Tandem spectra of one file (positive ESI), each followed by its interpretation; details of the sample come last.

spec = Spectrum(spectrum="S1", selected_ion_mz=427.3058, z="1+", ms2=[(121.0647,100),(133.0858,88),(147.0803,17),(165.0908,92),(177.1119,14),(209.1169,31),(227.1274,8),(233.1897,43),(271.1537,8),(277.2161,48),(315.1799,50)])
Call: C24H43O6+; most likely C24H42O6 as [M+H]+. No structure assigned. Likely class: Benzene and substituted derivatives. Eluted at 14.4 min.
Structure candidates for C24H42O6 [M+H]+, most likely first: 0.52 CC(C)(C)CC(C)(C)c1ccc(OCCOCCOCCOCCOCCO)cc1; 0.04 CCCCCC(C)(C)c1ccc(OCCOCCOCCOCCOCCO)cc1; 0.44 other
Assigned peaks: 121.0647 C8H9O+; 147.0803 C10H11O+; 165.0908 C10H13O2+; 209.1169 C12H17O3+; 227.1274 C12H19O4+; 233.1897 C16H25O+ loss of C8H18O5; 271.1537 C14H23O5+ loss of C10H20O; 277.2161 C18H29O2+ loss of C6H14O4; 315.1799 C16H27O6+ loss of C8H16

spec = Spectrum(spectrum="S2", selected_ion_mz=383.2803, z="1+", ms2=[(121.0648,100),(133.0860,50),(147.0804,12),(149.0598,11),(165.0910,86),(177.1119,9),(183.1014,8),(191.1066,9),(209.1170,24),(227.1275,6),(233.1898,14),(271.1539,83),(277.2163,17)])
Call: C22H39O5+; most likely C22H38O5 as [M+H]+. No structure assigned. Likely class: Benzene and substituted derivatives. Eluted at 14.6 min.
Structure candidates for C22H38O5 [M+H]+, most likely first: 0.56 Triton X-45(n=4), CC(C)(C)CC(C)(C)c1ccc(OCCOCCOCCOCCO)cc1; 0.44 other
Assigned peaks: 121.0648 C8H9O+; 147.0804 C10H11O+; 149.0598 C9H9O2+; 165.0910 C10H13O2+; 183.1014 C10H15O3+; 191.1066 C12H15O2+ loss of C10H24O3; 209.1170 C12H17O3+ loss of C10H22O2; 227.1275 C12H19O4+ loss of C10H20O; 233.1898 C16H25O+ loss of C6H14O4; 271.1539 C14H23O5+ loss of C8H16; 277.2163 C18H29O2+ loss of C4H10O3

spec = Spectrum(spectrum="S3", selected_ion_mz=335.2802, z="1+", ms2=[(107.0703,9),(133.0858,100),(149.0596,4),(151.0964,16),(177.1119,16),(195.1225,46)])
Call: C18H39O5+; most likely C18H38O5 as [M+H]+. No structure assigned. Likely class: Organooxygen compounds. Eluted at 14.6 min.
Structure candidates for C18H38O5 [M+H]+, most likely first: 0.51 2-[2-[2-(2-decoxyethoxy)ethoxy]ethoxy]ethanol, CCCCCCCCCCOCCOCCOCCOCCO; 0.05 2-[2-[2-[2-(8-methylnonoxy)ethoxy]ethoxy]ethoxy]ethanol, CC(C)CCCCCCCOCCOCCOCCOCCO; 0.44 other
Assigned peaks: 107.0703 C4H11O3+; 151.0964 C6H15O4+ loss of C12H24O; 195.1225 C8H19O5+ loss of C10H20

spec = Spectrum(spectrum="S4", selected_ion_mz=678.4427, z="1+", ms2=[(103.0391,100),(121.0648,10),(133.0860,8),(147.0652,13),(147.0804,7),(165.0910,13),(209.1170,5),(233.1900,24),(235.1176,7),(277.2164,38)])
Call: C34H64NO12+; most likely C34H60O12 as [M+NH4]+. No structure assigned. Eluted at 15.0 min.
Structure candidates for C34H60O12 [M+NH4]+, most likely first: 0.14 CC(C)(C)CC(C)(C)c1ccc(OCCOCCOCCOCCOCCOCCOCCOCCOCCOCC(=O)O)cc1 (in silico); 0.14 CCCCCCCCc1ccc(OCCOCCOCCOCCOCCOCCOCCOCCOCCOCC(=O)O)cc1; 0.72 other
Assigned peaks: 103.0391 C4H7O3+; 121.0648 C8H9O+; 133.0860 C6H13O3+; 147.0652 C6H11O4+; 147.0804 C10H11O+; 165.0910 C10H13O2+; 209.1170 C12H17O3+; 233.1900 C16H25O+; 235.1176 C10H19O6+; 277.2164 C18H29O2+

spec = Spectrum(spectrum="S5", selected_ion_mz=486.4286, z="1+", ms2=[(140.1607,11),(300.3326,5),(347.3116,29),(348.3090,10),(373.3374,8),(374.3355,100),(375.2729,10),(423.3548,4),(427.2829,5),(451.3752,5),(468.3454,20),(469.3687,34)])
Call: Not annotated. Eluted at 15.1 min.

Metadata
Source: Homo sapiens
Instrument: LTQ Orbitrap Velos
Study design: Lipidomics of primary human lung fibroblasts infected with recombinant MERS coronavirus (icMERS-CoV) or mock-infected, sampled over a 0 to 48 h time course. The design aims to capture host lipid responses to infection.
Material: primary lung fibroblasts
Treatment: mock infection (control)
Method: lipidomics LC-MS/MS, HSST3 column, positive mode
Time: 48 h
Study: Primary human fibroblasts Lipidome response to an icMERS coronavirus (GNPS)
